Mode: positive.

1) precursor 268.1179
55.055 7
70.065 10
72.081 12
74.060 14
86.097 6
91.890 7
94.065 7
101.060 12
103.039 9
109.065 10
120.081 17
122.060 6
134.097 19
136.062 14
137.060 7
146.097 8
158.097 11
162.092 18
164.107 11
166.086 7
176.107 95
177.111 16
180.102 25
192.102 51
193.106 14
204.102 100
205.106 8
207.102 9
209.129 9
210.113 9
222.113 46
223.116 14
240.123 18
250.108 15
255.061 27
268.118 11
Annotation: The ion is C13H18NO5+. tR 69 s.
Assigned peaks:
- 268.118: C13H18NO5+ (precursor)
- 250.108: C13H16NO4+ loss of H2O
- 240.123: C12H18NO4+ loss of CO
- 222.113: C12H16NO3+ loss of CH2O2
- 210.113: C11H16NO3+ loss of C2H2O2
- 207.102: C12H15O3+ loss of CH3NO2
- 204.102: C12H14NO2+ loss of CH2O2 + H2O
- 192.102: C11H14NO2+ loss of C2H4O3
- 180.102: C10H14NO2+ loss of C3H4O3
- 176.107: C11H14NO+ loss of C2H4O4
- 166.086: C9H12NO2+ loss of C4H6O3
- 164.107: C10H14NO+ loss of C3H4O4
- 162.092: C10H12NO+ loss of C3H6O4
- 158.097: C11H12N+ loss of C2H6O5
- 146.097: C10H12N+ loss of C3H6O5
- 137.060: C8H9O2+ loss of C5H9NO3
- 134.097: C9H12N+ loss of C4H6O5
- 122.060: C7H8NO+ loss of C6H10O4
- 120.081: C8H10N+ loss of C5H8O5
- 109.065: C7H9O+ loss of C6H9NO4
- 103.039: C4H7O3+ loss of C9H11NO2
- 101.060: C5H9O2+ loss of C8H9NO3
- 94.065: C6H8N+ loss of C7H10O5
- 86.097: C5H12N+ loss of C8H6O5
- 74.060: C3H8NO+ loss of C10H10O4
- 72.081: C4H10N+ loss of C9H8O5
- 70.065: C4H8N+ loss of C9H10O5
- 55.055: C4H7+

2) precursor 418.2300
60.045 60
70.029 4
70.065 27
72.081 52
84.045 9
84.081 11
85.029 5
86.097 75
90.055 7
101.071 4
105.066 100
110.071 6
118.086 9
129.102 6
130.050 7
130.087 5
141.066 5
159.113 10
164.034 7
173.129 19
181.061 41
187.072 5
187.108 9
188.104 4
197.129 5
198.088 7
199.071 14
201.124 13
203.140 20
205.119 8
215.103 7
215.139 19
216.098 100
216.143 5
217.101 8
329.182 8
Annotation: C17H32N5O7+; most likely C17H31N5O7 as [M+H]+. No structure assigned. tR 38 s.
Structure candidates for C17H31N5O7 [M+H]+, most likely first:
- 15% CC(C)CC(NC(=O)C(CCC(N)=O)NC(=O)C(N)CO)C(=O)NC(C)C(=O)O (in silico)
- 85% not listed
Assigned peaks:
- 329.182: C14H25N4O5+ loss of C3H7NO2
- 216.098: C8H14N3O4+
- 215.139: C10H19N2O3+
- 215.103: C9H15N2O4+
- 205.119: C8H17N2O4+
- 203.140: C9H19N2O3+
- 201.124: C9H17N2O3+
- 199.071: C8H11N2O4+
- 198.088: C8H12N3O3+
- 197.129: C10H17N2O2+
- 188.104: C7H14N3O3+
- 187.108: C8H15N2O3+
- 187.072: C7H11N2O4+
- 181.061: C8H9N2O3+
- 173.129: C8H17N2O2+
- 164.034: C8H6NO3+
- 159.113: C7H15N2O2+
- 141.066: C6H9N2O2+
- 130.087: C6H12NO2+
- 130.050: C5H8NO3+
- 129.102: C6H13N2O+
- 118.086: C5H12NO2+
- 110.071: C5H8N3+
- 105.066: C3H9N2O2+
- 101.071: C4H9N2O+
- 90.055: C3H8NO2+
- 86.097: C5H12N+
- 85.029: C4H5O2+
- 84.081: C5H10N+
- 84.045: C4H6NO+
- 72.081: C4H10N+
- 70.065: C4H8N+
- 70.029: C3H4NO+
- 60.045: C2H6NO+

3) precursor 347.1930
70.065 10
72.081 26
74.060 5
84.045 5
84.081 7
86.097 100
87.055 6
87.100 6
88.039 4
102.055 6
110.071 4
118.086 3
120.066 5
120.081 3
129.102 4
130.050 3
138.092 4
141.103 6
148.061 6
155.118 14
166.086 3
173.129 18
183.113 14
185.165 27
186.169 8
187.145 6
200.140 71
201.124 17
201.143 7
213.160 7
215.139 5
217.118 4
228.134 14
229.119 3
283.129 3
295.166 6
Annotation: C14H27N4O6+; most likely C14H26N4O6 as [M+H]+. No structure assigned. Class: Polypeptides. tR 33 s.
Assigned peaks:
- 228.134: C10H18N3O3+ loss of C4H9NO3
- 215.139: C10H19N2O3+ loss of C4H8N2O3
- 213.160: C11H21N2O2+ loss of C3H6N2O4
- 201.124: C9H17N2O3+ loss of C5H10N2O3
- 200.140: C9H18N3O2+ loss of C5H9NO4
- 187.145: C9H19N2O2+ loss of C5H8N2O4
- 185.165: C10H21N2O+ loss of C4H6N2O5
- 183.113: C9H15N2O2+ loss of C5H12N2O4
- 173.129: C8H17N2O2+ loss of C6H10N2O4
- 155.118: C8H15N2O+ loss of C6H12N2O5
- 148.061: C5H10NO4+ loss of C9H17N3O2
- 141.103: C7H13N2O+
- 120.066: C4H10NO3+
- 102.055: C4H8NO2+
- 87.055: C3H7N2O+
- 86.097: C5H12N+
- 84.081: C5H10N+
- 84.045: C4H6NO+
- 74.060: C3H8NO+
- 72.081: C4H10N+
- 70.065: C4H8N+

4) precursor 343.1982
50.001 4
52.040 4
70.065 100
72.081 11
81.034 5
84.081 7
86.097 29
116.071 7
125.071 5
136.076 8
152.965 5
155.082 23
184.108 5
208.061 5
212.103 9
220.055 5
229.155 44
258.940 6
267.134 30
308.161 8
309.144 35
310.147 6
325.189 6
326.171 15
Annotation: C15H27N4O5+; most likely C15H26N4O5 as [M+H]+. No structure assigned. Class: Carboxylic acids and derivatives. tR 77 s.
Structure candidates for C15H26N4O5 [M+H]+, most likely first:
- 12% Asn-Ile-Pro, CCC(C)C(NC(=O)C(N)CC(N)=O)C(=O)N1CCCC1C(=O)O
- 5% Asn-Leu-Pro, CC(C)CC(NC(=O)C(N)CC(N)=O)C(=O)N1CCCC1C(=O)O
- 83% not listed
Assigned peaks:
- 326.171: C15H24N3O5+ loss of NH3
- 308.161: C15H22N3O4+ loss of H2O + NH3
- 267.134: C13H19N2O4+ loss of C2H8N2O
- 229.155: C11H21N2O3+ loss of C4H6N2O2
- 212.103: C9H14N3O3+ loss of C6H13NO2
- 184.108: C8H14N3O2+ loss of C7H13NO3
- 155.082: C7H11N2O2+ loss of C8H16N2O3
- 136.076: C8H10NO+
- 125.071: C6H9N2O+
- 116.071: C5H10NO2+
- 86.097: C5H12N+
- 84.081: C5H10N+
- 81.034: C5H5O+
- 72.081: C4H10N+
- 70.065: C4H8N+

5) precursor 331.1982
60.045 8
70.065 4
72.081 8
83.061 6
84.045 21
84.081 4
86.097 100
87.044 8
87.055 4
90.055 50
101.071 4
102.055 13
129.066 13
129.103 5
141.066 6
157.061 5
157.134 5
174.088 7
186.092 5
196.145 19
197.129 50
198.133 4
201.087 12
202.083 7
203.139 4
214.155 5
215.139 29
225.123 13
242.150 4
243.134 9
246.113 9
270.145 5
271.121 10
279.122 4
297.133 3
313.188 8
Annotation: C14H27N4O5+; most likely C14H26N4O5 as [M+H]+. No structure assigned. tR 35 s.
Structure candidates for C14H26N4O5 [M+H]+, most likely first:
- 23% Gln-Leu-Ala, CC(C)CC(NC(=O)C(N)CCC(N)=O)C(=O)NC(C)C(=O)O
- 3% Gln-Ile-Ala, CCC(C)C(NC(=O)C(N)CCC(N)=O)C(=O)NC(C)C(=O)O
- 74% not listed
Assigned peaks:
- 313.188: C14H25N4O4+ loss of H2O
- 270.145: C12H20N3O4+ loss of C2H7NO
- 243.134: C11H19N2O4+ loss of C3H8N2O
- 242.150: C11H20N3O3+ loss of C3H7NO2
- 225.123: C11H17N2O3+ loss of C3H10N2O2
- 215.139: C10H19N2O3+ loss of C4H8N2O2
- 214.155: C10H20N3O2+ loss of C4H7NO3
- 203.139: C9H19N2O3+ loss of C5H8N2O2
- 202.083: C7H12N3O4+ loss of C7H15NO
- 201.087: C8H13N2O4+ loss of C6H14N2O
- 197.129: C10H17N2O2+ loss of C4H10N2O3
- 196.145: C10H18N3O+ loss of C4H9NO4
- 186.092: C12H12NO+ loss of C2H15N3O4
- 174.088: C6H12N3O3+ loss of C8H15NO2
- 157.134: C8H17N2O+ loss of C6H10N2O4
- 157.061: C6H9N2O3+ loss of C8H18N2O2
- 141.066: C6H9N2O2+ loss of C8H18N2O3
- 129.103: C6H13N2O+
- 129.066: C5H9N2O2+
- 102.055: C4H8NO2+
- 90.055: C3H8NO2+
- 87.055: C3H7N2O+
- 87.044: C4H7O2+
- 86.097: C5H12N+
- 84.081: C5H10N+
- 84.045: C4H6NO+
- 83.061: C4H7N2+
- 72.081: C4H10N+
- 70.065: C4H8N+
- 60.045: C2H6NO+

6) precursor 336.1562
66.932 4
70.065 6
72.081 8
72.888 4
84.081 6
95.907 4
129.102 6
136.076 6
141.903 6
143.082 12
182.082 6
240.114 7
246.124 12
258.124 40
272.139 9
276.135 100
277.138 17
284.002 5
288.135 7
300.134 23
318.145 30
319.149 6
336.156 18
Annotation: C16H22N3O5+; most likely C16H21N3O5 as [M+H]+. No structure assigned. tR 72 s.
Assigned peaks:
- 336.156: C16H22N3O5+ (precursor)
- 318.145: C16H20N3O4+ loss of H2O
- 300.134: C16H18N3O3+ loss of 2 H2O
- 288.135: C15H18N3O3+ loss of CH4O2
- 276.135: C14H18N3O3+ loss of C2H4O2
- 258.124: C14H16N3O2+ loss of C2H6O3
- 246.124: C13H16N3O2+ loss of C3H6O3
- 240.114: C14H14N3O+ loss of C2H8O4
- 182.082: C9H12NO3+ loss of C7H10N2O2
- 143.082: C6H11N2O2+ loss of C10H11NO3
- 136.076: C8H10NO+
- 129.102: C6H13N2O+
- 84.081: C5H10N+
- 72.081: C4H10N+
- 70.065: C4H8N+

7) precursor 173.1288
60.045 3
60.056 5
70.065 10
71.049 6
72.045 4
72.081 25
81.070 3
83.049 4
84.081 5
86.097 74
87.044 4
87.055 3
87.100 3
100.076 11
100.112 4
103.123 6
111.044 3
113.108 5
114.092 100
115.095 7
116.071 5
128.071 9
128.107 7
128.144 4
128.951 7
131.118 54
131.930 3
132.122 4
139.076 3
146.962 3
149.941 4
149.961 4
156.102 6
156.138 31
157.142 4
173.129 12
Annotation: The ion is C8H17N2O2+. Class: Carboxylic acids and derivatives. May be an in-source fragment. tR 29 s.
Assigned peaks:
- 173.129: C8H17N2O2+ (precursor)
- 156.102: C8H14NO2+ loss of NH3
- 131.118: C6H15N2O+ loss of C2H2O
- 128.107: C7H14NO+ loss of CH3NO
- 128.071: C6H10NO2+ loss of C2H7N
- 116.071: C5H10NO2+ loss of C3H7N
- 114.092: C6H12NO+ loss of C2H5NO
- 113.108: C6H13N2+ loss of C2H4O2
- 103.123: C5H15N2+ loss of C3H2O2
- 100.112: C6H14N+ loss of C2H3NO2
- 100.076: C5H10NO+ loss of C3H7NO
- 87.044: C4H7O2+ loss of C4H10N2
- 86.097: C5H12N+ loss of C3H5NO2
- 84.081: C5H10N+ loss of C3H7NO2
- 83.049: C5H7O+ loss of C3H10N2O
- 72.081: C4H10N+ loss of C4H7NO2
- 71.049: C4H7O+ loss of C4H10N2O
- 70.065: C4H8N+ loss of C4H9NO2

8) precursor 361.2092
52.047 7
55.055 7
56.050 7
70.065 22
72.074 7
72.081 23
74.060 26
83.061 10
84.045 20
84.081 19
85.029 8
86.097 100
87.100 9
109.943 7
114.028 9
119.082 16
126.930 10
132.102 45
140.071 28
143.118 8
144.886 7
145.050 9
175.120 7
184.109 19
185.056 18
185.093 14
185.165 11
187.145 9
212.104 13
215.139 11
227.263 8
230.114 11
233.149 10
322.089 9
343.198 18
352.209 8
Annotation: C15H29N4O6+; most likely C15H28N4O6 as [M+H]+. No structure assigned. tR 50 s.
Assigned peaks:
- 343.198: C15H27N4O5+ loss of H2O
- 233.149: C10H21N2O4+ loss of C5H8N2O2
- 230.114: C9H16N3O4+ loss of C6H13NO2
- 215.139: C10H19N2O3+ loss of C5H10N2O3
- 212.104: C9H14N3O3+ loss of C6H15NO3
- 187.145: C9H19N2O2+ loss of C6H10N2O4
- 185.165: C10H21N2O+ loss of C5H8N2O5
- 185.093: C8H13N2O3+ loss of C7H16N2O3
- 185.056: C7H9N2O4+ loss of C8H20N2O2
- 184.109: C8H14N3O2+ loss of C7H15NO4
- 175.120: C6H15N4O2+ loss of C9H14O4
- 145.050: C6H9O4+
- 143.118: C7H15N2O+
- 140.071: C7H10NO2+
- 132.102: C6H14NO2+
- 119.082: C4H11N2O2+
- 86.097: C5H12N+
- 85.029: C4H5O2+
- 84.081: C5H10N+
- 84.045: C4H6NO+
- 83.061: C4H7N2+
- 74.060: C3H8NO+
- 72.081: C4H10N+
- 70.065: C4H8N+
- 56.050: C3H6N+
- 55.055: C4H7+

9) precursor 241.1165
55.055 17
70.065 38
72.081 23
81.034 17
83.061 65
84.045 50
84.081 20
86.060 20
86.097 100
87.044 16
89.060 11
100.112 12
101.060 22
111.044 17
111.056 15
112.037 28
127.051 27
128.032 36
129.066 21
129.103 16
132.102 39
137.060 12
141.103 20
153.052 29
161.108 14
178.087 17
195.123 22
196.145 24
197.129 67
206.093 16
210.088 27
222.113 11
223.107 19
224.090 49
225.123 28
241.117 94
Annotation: C9H18N2NaO4+; most likely C9H18N2O4 as [M+Na]+. No structure assigned. Class: Carboxylic acids and derivatives. tR 34 s.
Assigned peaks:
- 241.117: C9H18N2NaO4+ (precursor)
- 224.090: C9H15NNaO4+ loss of NH3
- 153.052: C6H10NaO3+ loss of C3H8N2O
- 141.103: C7H13N2O+ loss of C2H5NaO3
- 137.060: C8H9O2+ loss of CH9N2NaO2
- 132.102: C6H14NO2+ loss of C3H4NNaO2
- 129.103: C6H13N2O+ loss of C3H5NaO3
- 129.066: C5H9N2O2+ loss of C4H9NaO2
- 128.032: C3H7NNaO3+ loss of C6H11NO
- 127.051: C5H7N2O2+ loss of C4H11NaO2
- 112.037: C3H7NNaO2+ loss of C6H11NO2
- 111.056: C5H7N2O+ loss of C4H11NaO3
- 111.044: C6H7O2+ loss of C3H11N2NaO2
- 101.060: C5H9O2+ loss of C4H9N2NaO2
- 100.112: C6H14N+ loss of C3H4NNaO4
- 89.060: C4H9O2+ loss of C5H9N2NaO2
- 87.044: C4H7O2+ loss of C5H11N2NaO2
- 86.097: C5H12N+ loss of C4H6NNaO4
- 86.060: C4H8NO+ loss of C5H10NNaO3
- 84.081: C5H10N+ loss of C4H8NNaO4
- 84.045: C4H6NO+ loss of C5H12NNaO3
- 83.061: C4H7N2+ loss of C5H11NaO4
- 81.034: C5H5O+ loss of C4H13N2NaO3
- 72.081: C4H10N+ loss of C5H8NNaO4
- 70.065: C4H8N+ loss of C5H10NNaO4
- 55.055: C4H7+ loss of C5H11N2NaO4

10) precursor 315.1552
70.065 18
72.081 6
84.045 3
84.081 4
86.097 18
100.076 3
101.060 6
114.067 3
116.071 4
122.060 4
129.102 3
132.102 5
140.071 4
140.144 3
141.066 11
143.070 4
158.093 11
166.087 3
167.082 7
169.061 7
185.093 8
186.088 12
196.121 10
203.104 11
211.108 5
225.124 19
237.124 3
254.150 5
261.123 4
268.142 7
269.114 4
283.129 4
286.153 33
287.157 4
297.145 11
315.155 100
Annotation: Tentative composition C14H23N2O6+. tR 42 s.
Assigned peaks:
- 315.155: C14H23N2O6+ (precursor)
- 297.145: C14H21N2O5+ loss of H2O
- 286.153: C13H22N2O5+•
- 283.129: C13H19N2O5+ loss of CH4O
- 269.114: C12H17N2O5+ loss of C2H6O
- 268.142: C13H20N2O4+•
- 261.123: C14H17N2O3+ loss of 3 H2O
- 237.124: C12H17N2O3+ loss of C2H6O3
- 225.124: C11H17N2O3+ loss of C3H6O3
- 211.108: C10H15N2O3+ loss of C4H8O3
- 203.104: C8H15N2O4+ loss of C6H8O2
- 196.121: C10H16N2O2+•
- 185.093: C8H13N2O3+ loss of C6H10O3
- 169.061: C7H9N2O3+ loss of C7H14O3
- 167.082: C8H11N2O2+ loss of C6H12O4
- 166.087: C9H12NO2+ loss of C5H11NO4
- 143.070: C7H11O3+ loss of C7H12N2O3
- 141.066: C6H9N2O2+ loss of C8H14O4
- 140.144: C9H18N+ loss of C5H5NO6
- 140.071: C7H10NO2+ loss of C7H13NO4
- 132.102: C6H14NO2+ loss of C8H9NO4
- 129.102: C6H13N2O+ loss of C8H10O5
- 122.060: C7H8NO+ loss of C7H15NO5
- 116.071: C5H10NO2+ loss of C9H13NO4
- 101.060: C5H9O2+
- 100.076: C5H10NO+
- 86.097: C5H12N+
- 84.081: C5H10N+
- 84.045: C4H6NO+
- 72.081: C4H10N+
- 70.065: C4H8N+

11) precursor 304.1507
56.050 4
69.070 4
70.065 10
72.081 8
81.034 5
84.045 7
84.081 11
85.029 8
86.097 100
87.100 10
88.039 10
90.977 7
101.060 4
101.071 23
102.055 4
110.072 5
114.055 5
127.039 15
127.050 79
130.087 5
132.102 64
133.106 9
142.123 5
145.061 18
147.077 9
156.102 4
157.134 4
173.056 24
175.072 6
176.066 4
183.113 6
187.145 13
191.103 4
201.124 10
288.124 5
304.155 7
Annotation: C12H22N3O6+; most likely C12H21N3O6 as [M+H]+. No structure assigned. tR 40 s.
Structure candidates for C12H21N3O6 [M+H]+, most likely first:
- 14% Gly-Asp-Ile, CCC(C)C(NC(=O)C(CC(=O)O)NC(=O)CN)C(=O)O
- 7% Gly-Asp-Leu, CC(C)CC(NC(=O)C(CC(=O)O)NC(=O)CN)C(=O)O
- 4% Asp-Gly-Leu, CC(C)CC(NC(=O)CNC(=O)C(N)CC(=O)O)C(=O)O
- 75% not listed
Assigned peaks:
- 201.124: C9H17N2O3+ loss of C3H5NO3
- 191.103: C7H15N2O4+ loss of C5H7NO2
- 187.145: C9H19N2O2+ loss of C3H3NO4
- 183.113: C9H15N2O2+ loss of C3H7NO4
- 176.066: C5H10N3O4+ loss of C7H12O2
- 175.072: C6H11N2O4+ loss of C6H11NO2
- 173.056: C6H9N2O4+ loss of C6H13NO2
- 157.134: C8H17N2O+ loss of C4H5NO5
- 156.102: C8H14NO2+ loss of C4H8N2O4
- 147.077: C5H11N2O3+ loss of C7H11NO3
- 145.061: C5H9N2O3+ loss of C7H13NO3
- 142.123: C8H16NO+ loss of C4H6N2O5
- 132.102: C6H14NO2+ loss of C6H8N2O4
- 130.087: C6H12NO2+ loss of C6H10N2O4
- 127.050: C5H7N2O2+ loss of C7H15NO4
- 127.039: C6H7O3+ loss of C6H15N3O3
- 114.055: C5H8NO2+ loss of C7H14N2O4
- 110.072: C5H8N3+ loss of C7H14O6
- 102.055: C4H8NO2+
- 101.071: C4H9N2O+
- 101.060: C5H9O2+
- 88.039: C3H6NO2+
- 86.097: C5H12N+
- 85.029: C4H5O2+
- 84.081: C5H10N+
- 84.045: C4H6NO+
- 81.034: C5H5O+
- 72.081: C4H10N+
- 70.065: C4H8N+
- 69.070: C5H9+
- 56.050: C3H6N+

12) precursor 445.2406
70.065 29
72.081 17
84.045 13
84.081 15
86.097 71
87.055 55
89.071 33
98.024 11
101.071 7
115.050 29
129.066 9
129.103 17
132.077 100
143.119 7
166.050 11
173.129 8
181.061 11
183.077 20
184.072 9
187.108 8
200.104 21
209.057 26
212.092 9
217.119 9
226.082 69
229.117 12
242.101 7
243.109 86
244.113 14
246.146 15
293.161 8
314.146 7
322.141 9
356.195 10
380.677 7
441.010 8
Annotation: C18H33N6O7+; most likely C18H32N6O7 as [M+H]+. No structure assigned. tR 37 s.
Assigned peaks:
- 322.141: C15H20N3O5+ loss of C3H13N3O2
- 314.146: C12H20N5O5+ loss of C6H13NO2
- 293.161: C14H21N4O3+ loss of C4H12N2O4
- 246.146: C10H20N3O4+ loss of C8H13N3O3
- 243.109: C9H15N4O4+
- 229.117: C8H15N5O3+•
- 226.082: C9H12N3O4+
- 217.119: C9H17N2O4+
- 212.092: C10H14NO4+
- 200.104: C8H14N3O3+
- 187.108: C8H15N2O3+
- 184.072: C7H10N3O3+
- 183.077: C8H11N2O3+
- 181.061: C8H9N2O3+
- 173.129: C8H17N2O2+
- 166.050: C8H8NO3+
- 143.119: C7H15N2O+
- 132.077: C4H10N3O2+
- 129.103: C6H13N2O+
- 129.066: C5H9N2O2+
- 115.050: C4H7N2O2+
- 101.071: C4H9N2O+
- 98.024: C4H4NO2+
- 89.071: C3H9N2O+
- 87.055: C3H7N2O+
- 86.097: C5H12N+
- 84.081: C5H10N+
- 84.045: C4H6NO+
- 72.081: C4H10N+
- 70.065: C4H8N+

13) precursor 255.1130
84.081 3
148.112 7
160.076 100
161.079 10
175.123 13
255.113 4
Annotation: Best formula C15H14N2O2 as [M+H]+; not identified further. tR 52 s.
Assigned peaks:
- 255.113: C15H15N2O2+ (precursor)
- 160.076: C10H10NO+ loss of C5H5NO

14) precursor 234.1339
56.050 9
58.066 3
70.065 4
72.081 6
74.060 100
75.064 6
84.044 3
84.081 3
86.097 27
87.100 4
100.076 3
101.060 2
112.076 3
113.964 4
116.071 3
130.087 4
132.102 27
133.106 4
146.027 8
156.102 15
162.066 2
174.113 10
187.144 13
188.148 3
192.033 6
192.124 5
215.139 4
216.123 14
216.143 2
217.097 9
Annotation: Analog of Thr-Ile (CCC(C)C(NC(=O)C(N)C(C)O)C(=O)O); mass difference +0.9840, +O -HN. That gives C10H19NO5 ([M+H]+). Treat the relationship as a lead only. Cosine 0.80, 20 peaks. tR 40 s.
Assigned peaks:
- 216.123: C10H18NO4+ loss of H2O
- 132.102: C6H14NO2+ loss of C4H6O3
- 130.087: C6H12NO2+ loss of C4H8O3
- 86.097: C5H12N+ loss of C5H8O5
- 84.081: C5H10N+ loss of C5H10O5
- 84.044: C4H6NO+ loss of C6H14O4
- 74.060: C3H8NO+ loss of C7H12O4
- 72.081: C4H10N+ loss of C6H10O5
- 70.065: C4H8N+ loss of C6H12O5
- 58.066: C3H8N+ loss of C7H12O5
- 56.050: C3H6N+ loss of C7H14O5

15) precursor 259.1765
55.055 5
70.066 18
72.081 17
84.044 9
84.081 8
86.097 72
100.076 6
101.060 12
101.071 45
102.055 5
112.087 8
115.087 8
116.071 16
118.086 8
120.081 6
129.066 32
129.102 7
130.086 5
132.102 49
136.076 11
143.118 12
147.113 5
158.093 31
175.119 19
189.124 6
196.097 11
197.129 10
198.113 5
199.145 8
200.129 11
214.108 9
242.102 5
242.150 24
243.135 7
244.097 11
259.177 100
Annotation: C11H23N4O3+; most likely C11H22N4O3 as [M+H]+. No structure assigned. Class: Carboxylic acids and derivatives. tR 49 s.
Assigned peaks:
- 259.177: C11H23N4O3+ (precursor)
- 242.150: C11H20N3O3+ loss of NH3
- 200.129: C10H18NO3+ loss of CH5N3
- 199.145: C10H19N2O2+ loss of CH4N2O
- 198.113: C10H16NO3+ loss of CH7N3
- 197.129: C10H17N2O2+ loss of CH6N2O
- 189.124: C8H17N2O3+ loss of C3H6N2
- 175.119: C6H15N4O2+ loss of C5H8O
- 158.093: C6H12N3O2+ loss of C5H11NO
- 147.113: C6H15N2O2+ loss of C5H8N2O
- 143.118: C7H15N2O+ loss of C4H8N2O2
- 136.076: C8H10NO+ loss of C3H13N3O2
- 132.102: C6H14NO2+ loss of C5H9N3O
- 130.086: C6H12NO2+ loss of C5H11N3O
- 129.102: C6H13N2O+ loss of C5H10N2O2
- 129.066: C5H9N2O2+ loss of C6H14N2O
- 120.081: C8H10N+ loss of C3H13N3O3
- 118.086: C5H12NO2+ loss of C6H11N3O
- 116.071: C5H10NO2+ loss of C6H13N3O
- 115.087: C5H11N2O+ loss of C6H12N2O2
- 112.087: C5H10N3+ loss of C6H13NO3
- 102.055: C4H8NO2+ loss of C7H15N3O
- 101.071: C4H9N2O+ loss of C7H14N2O2
- 101.060: C5H9O2+ loss of C6H14N4O
- 100.076: C5H10NO+ loss of C6H13N3O2
- 86.097: C5H12N+ loss of C6H11N3O3
- 84.081: C5H10N+ loss of C6H13N3O3
- 84.044: C4H6NO+ loss of C7H17N3O2
- 72.081: C4H10N+ loss of C7H13N3O3
- 70.066: C4H8N+ loss of C7H15N3O3
- 55.055: C4H7+

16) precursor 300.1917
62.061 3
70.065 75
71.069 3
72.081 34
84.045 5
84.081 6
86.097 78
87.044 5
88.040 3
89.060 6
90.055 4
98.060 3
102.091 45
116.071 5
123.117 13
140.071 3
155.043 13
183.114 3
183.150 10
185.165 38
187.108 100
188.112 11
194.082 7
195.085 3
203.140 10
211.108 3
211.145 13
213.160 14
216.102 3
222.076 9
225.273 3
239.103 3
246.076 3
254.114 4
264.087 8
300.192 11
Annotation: C14H26N3O4+; most likely C14H25N3O4 as [M+H]+. No structure assigned. tR 50 s.
Structure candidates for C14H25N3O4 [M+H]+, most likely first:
- 17% Ile-Pro-Ala, CCC(C)C(N)C(=O)N1CCCC1C(=O)NC(C)C(=O)O
- 3% Leu-Pro-Ala, CC(C)CC(N)C(=O)N1CCCC1C(=O)NC(C)C(=O)O
- 80% not listed
Assigned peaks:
- 300.192: C14H26N3O4+ (precursor)
- 213.160: C11H21N2O2+ loss of C3H5NO2
- 211.145: C11H19N2O2+ loss of C3H7NO2
- 203.140: C9H19N2O3+ loss of C5H7NO
- 187.108: C8H15N2O3+ loss of C6H11NO
- 185.165: C10H21N2O+ loss of C4H5NO3
- 183.150: C10H19N2O+ loss of C4H7NO3
- 123.117: C9H15+ loss of C5H11N3O4
- 116.071: C5H10NO2+ loss of C9H16N2O2
- 102.091: C5H12NO+ loss of C9H14N2O3
- 87.044: C4H7O2+
- 86.097: C5H12N+
- 84.081: C5H10N+
- 84.045: C4H6NO+
- 72.081: C4H10N+
- 70.065: C4H8N+

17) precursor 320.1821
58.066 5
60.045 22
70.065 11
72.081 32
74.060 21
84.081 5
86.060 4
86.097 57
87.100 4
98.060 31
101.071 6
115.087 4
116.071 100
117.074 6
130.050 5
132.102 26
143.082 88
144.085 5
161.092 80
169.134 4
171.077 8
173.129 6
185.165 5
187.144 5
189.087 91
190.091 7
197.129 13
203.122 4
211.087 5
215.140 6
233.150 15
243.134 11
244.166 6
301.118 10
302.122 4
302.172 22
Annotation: C13H26N3O6+; most likely C13H25N3O6 as [M+H]+. No structure assigned. Class: Carboxylic acids and derivatives. tR 43 s.
Structure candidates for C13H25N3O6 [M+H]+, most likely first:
- 10% Ser-Thr-Ile, CCC(C)C(NC(=O)C(NC(=O)C(N)CO)C(C)O)C(=O)O
- 10% Ser-Thr-Leu, CC(C)CC(NC(=O)C(NC(=O)C(N)CO)C(C)O)C(=O)O
- 80% not listed
Assigned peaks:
- 302.172: C13H24N3O5+ loss of H2O
- 244.166: C11H22N3O3+ loss of C2H4O3
- 243.134: C11H19N2O4+ loss of C2H7NO2
- 233.150: C10H21N2O4+ loss of C3H5NO2
- 215.140: C10H19N2O3+ loss of C3H7NO3
- 197.129: C10H17N2O2+ loss of C3H9NO4
- 189.087: C7H13N2O4+ loss of C6H13NO2
- 187.144: C9H19N2O2+ loss of C4H7NO4
- 185.165: C10H21N2O+ loss of C3H5NO5
- 173.129: C8H17N2O2+ loss of C5H9NO4
- 171.077: C7H11N2O3+ loss of C6H15NO3
- 169.134: C9H17N2O+ loss of C4H9NO5
- 161.092: C6H13N2O3+ loss of C7H13NO3
- 143.082: C6H11N2O2+ loss of C7H15NO4
- 132.102: C6H14NO2+ loss of C7H12N2O4
- 130.050: C5H8NO3+ loss of C8H18N2O3
- 116.071: C5H10NO2+
- 115.087: C5H11N2O+
- 101.071: C4H9N2O+
- 98.060: C5H8NO+
- 86.097: C5H12N+
- 86.060: C4H8NO+
- 84.081: C5H10N+
- 74.060: C3H8NO+
- 72.081: C4H10N+
- 70.065: C4H8N+
- 60.045: C2H6NO+
- 58.066: C3H8N+

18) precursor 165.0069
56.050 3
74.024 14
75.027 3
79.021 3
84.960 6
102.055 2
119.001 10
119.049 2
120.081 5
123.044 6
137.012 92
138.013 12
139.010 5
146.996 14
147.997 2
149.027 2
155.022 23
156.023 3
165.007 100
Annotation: The ion is C5H6KN2O2+. May be an in-source fragment. tR 17 s.
Assigned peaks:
- 165.007: C5H6KN2O2+ (precursor)
- 146.996: C5H4KN2O+ loss of H2O
- 137.012: C4H6KN2O+ loss of CO
- 119.001: C4H4KN2+ loss of CH2O2
- 74.024: C2H4NO2+ loss of C3H2KN
